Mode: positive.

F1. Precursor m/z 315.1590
81.071(275) = C6H9+
93.070(260) = C7H9+
95.086(348) = C7H11+
107.086(268) = C8H11+
119.086(325) = C9H11+ (C10H12O4 lost)
157.101(260) = C12H13+ (C7H10O4 lost)
209.133(300) = C16H17+ (C3H6O4 lost)
227.107(283) = C15H15O2+ (C4H8O2 lost)
227.143(256)
255.100(272)
255.139(449) = C17H19O2+ (C2H4O2 lost)
269.154(539) = C18H21O2+ (CH2O2 lost)
297.149(398) = C19H21O3+ (H2O lost)
315.160(1000) = precursor
ID: Composition C19H23O4+; not identified further. Retention 465 s.

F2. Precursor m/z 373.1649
93.071(323) = C7H9+
95.086(384) = C7H11+
105.070(361) = C8H9+
107.086(392) = C8H11+
109.065(329) = C7H9O+
119.086(341) = C9H11+
123.081(366)
133.102(336)
211.113(335) = C15H15O+ (C6H10O5 lost)
253.124(340)
267.138(402) = C18H19O2+ (C3H6O4 lost)
313.144(436) = C19H21O4+ (C2H4O2 lost)
327.159(355)
373.165(1000) = precursor
ID: Composition C21H25O6+; not identified further. Retention 466 s.

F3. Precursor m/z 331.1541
99.045(290) = C5H7O2+
171.117(295) = C13H15+ (C6H8O5 lost)
183.117(302) = C14H15+ (C5H8O5 lost)
203.107(286) = C13H15O2+ (C6H8O3 lost)
211.112(313) = C15H15O+ (C4H8O4 lost)
225.127(367) = C16H17O+ (C3H6O4 lost)
243.138(304) = C16H19O2+ (C3H4O3 lost)
263.128(510) = C15H19O4+ (C4H4O lost)
271.133(452) = C17H19O3+ (C2H4O2 lost)
285.149(446) = C18H21O3+ (CH2O2 lost)
285.184(318)
313.143(385)
313.180(397)
331.154(1000) = precursor
ID: Composition C19H23O5+; not identified further. Retention 469 s.

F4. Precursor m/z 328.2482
69.071(77) = C5H9+
81.071(128) = C6H9+
93.070(83) = C7H9+
95.086(236) = C7H11+
98.061(82) = C5H8NO+
98.097(149) = C6H12N+
99.081(106) = C6H11O+
123.081(262)
140.107(500) = C8H14NO+ (C10H20O3 lost)
141.091(288) = C8H13O2+ (C10H21NO2 lost)
158.118(1000) = C8H16NO2+ (C10H18O2 lost)
176.128(519) = C8H18NO3+ (C10H16O lost)
311.220(75)
328.250(877) = precursor
ID: Composition C18H34NO4+; not identified further. Retention 477 s.

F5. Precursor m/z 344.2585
107.086(11) = C8H11+
119.086(9) = C9H11+
214.159(45)
225.127(8)
226.217(159) = C14H28NO+ (C8H6O lost)
229.182(83) = C16H23N+•
230.189(12)
239.142(8)
285.112(9)
285.149(14)
299.128(9)
299.164(15)
327.160(15)
344.258(1000) = precursor
ID: Composition C22H34NO2+; not identified further. Retention 456 s.

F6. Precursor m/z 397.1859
83.050(814) = C5H7O+
95.050(766) = C6H7O+
95.086(958) = C7H11+
107.086(978) = C8H11+
109.065(909) = C7H9O+
133.101(777)
173.096(891) = C12H13O+
203.107(769) = C13H15O2+ (C7H14O6 lost)
215.106(779) = C14H15O2+ (C6H14O6 lost)
227.107(815)
231.101(805) = C14H15O3+ (C6H14O5 lost)
287.127(744)
301.144(1000) = C18H21O4+ (C2H8O4 lost)
319.154(822)
ID: Likely formula C20H28O8 ([M+H]+, ion C20H29O8+). Retention 473 s.

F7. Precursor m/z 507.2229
81.071(819) = C6H9+
83.050(734) = C5H7O+
95.050(958) = C6H7O+
95.086(952) = C7H11+
97.065(746) = C6H9O+
99.045(729) = C5H7O2+
105.070(1000) = C8H9+
107.086(794) = C8H11+
109.065(953) = C7H9O+
119.086(852) = C9H11+
121.065(752) = C8H9O+
121.101(797)
123.080(958)
161.096(748) = C11H13O+
ID: Composition C26H35O10+; not identified further. Retention 475 s.

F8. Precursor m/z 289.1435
157.101(265) = C12H13+ (C5H8O4 lost)
169.101(300) = C13H13+ (C4H8O4 lost)
173.096(328) = C12H13O+ (C5H8O3 lost)
183.117(305) = C14H15+ (C3H6O4 lost)
187.112(378) = C13H15O+ (C4H6O3 lost)
201.091(318) = C13H13O2+ (C4H8O2 lost)
201.128(365) = C14H17O+ (C3H4O3 lost)
215.107(359) = C14H15O2+ (C3H6O2 lost)
229.086(363) = C14H13O3+ (C3H8O lost)
229.122(674) = C15H17O2+ (C2H4O2 lost)
243.138(425) = C16H19O2+ (CH2O2 lost)
271.134(351) = C17H19O3+ (H2O lost)
271.170(390)
289.144(1000) = precursor
ID: Composition C17H21O4+; not identified further. Retention 471 s.

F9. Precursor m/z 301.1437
93.071(277) = C7H9+
119.086(280) = C9H11+ (C9H10O4 lost)
135.080(272) = C9H11O+ (C9H10O3 lost)
157.101(262) = C12H13+ (C6H8O4 lost)
171.117(266) = C13H15+ (C5H6O4 lost)
199.112(433) = C14H15O+ (C4H6O3 lost)
213.127(428) = C15H17O+ (C3H4O3 lost)
227.108(270) = C15H15O2+ (C3H6O2 lost)
227.144(267) = C16H19O+ (C2H2O3 lost)
241.123(666) = C16H17O2+ (C2H4O2 lost)
255.139(431) = C17H19O2+ (CH2O2 lost)
283.138(276)
283.167(266)
301.145(1000) = precursor
ID: Composition C18H21O4+; not identified further. Retention 440 s.

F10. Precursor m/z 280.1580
57.071(101) = C4H9+
71.086(146) = C5H11+
81.071(91) = C6H9+ (C6H17NO4S lost)
85.102(87) = C6H13+ (C6H13NO4S lost)
95.086(95) = C7H11+ (C5H15NO4S lost)
108.012(40) = C2H6NO2S+ (C10H20O2 lost)
126.022(1000) = C2H8NO3S+ (C10H18O lost)
155.143(72) = C10H19O+ (C2H7NO3S lost)
175.112(37)
203.106(34)
221.115(36)
235.132(33)
263.128(36)
280.156(37) = precursor
ID: Likely formula C12H25NO4S ([M+H]+, ion C12H26NO4S+). Likely class: Fatty Acyls. Retention 436 s.

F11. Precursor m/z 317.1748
107.086(287) = C8H11+
119.086(285) = C9H11+ (C10H14O4 lost)
183.117(322) = C14H15+ (C5H10O4 lost)
197.096(285) = C14H13O+ (C5H12O3 lost)
211.112(321) = C15H15O+ (C4H10O3 lost)
229.122(348) = C15H17O2+ (C4H8O2 lost)
243.139(299) = C16H19O2+ (C3H6O2 lost)
257.117(428)
257.154(339) = C17H21O2+ (C2H4O2 lost)
271.134(352) = C17H19O3+ (C2H6O lost)
271.170(389) = C18H23O2+ (CH2O2 lost)
299.165(453) = C19H23O3+ (H2O lost)
302.042(336)
317.176(1000) = precursor
ID: Composition C19H25O4+; not identified further. Retention 479 s.

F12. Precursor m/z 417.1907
95.086(296) = C7H11+
109.065(407) = C7H9O+
119.086(354) = C9H11+
121.102(364)
123.081(332)
145.101(321) = C11H13+
171.117(302) = C13H15+
173.096(300) = C12H13O+
251.143(297) = C18H19O+ (C5H10O6 lost)
288.289(304)
339.157(302)
357.170(441) = C21H25O5+ (C2H4O2 lost)
399.179(366)
417.191(1000) = precursor
ID: Composition C23H29O7+; not identified further. Retention 500 s.

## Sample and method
Source given for the study: environmental samples
This injection: extract: PPL solid-phase extraction; material: marine dissolved organic matter, PPL extract; method: laboratory 12
Study: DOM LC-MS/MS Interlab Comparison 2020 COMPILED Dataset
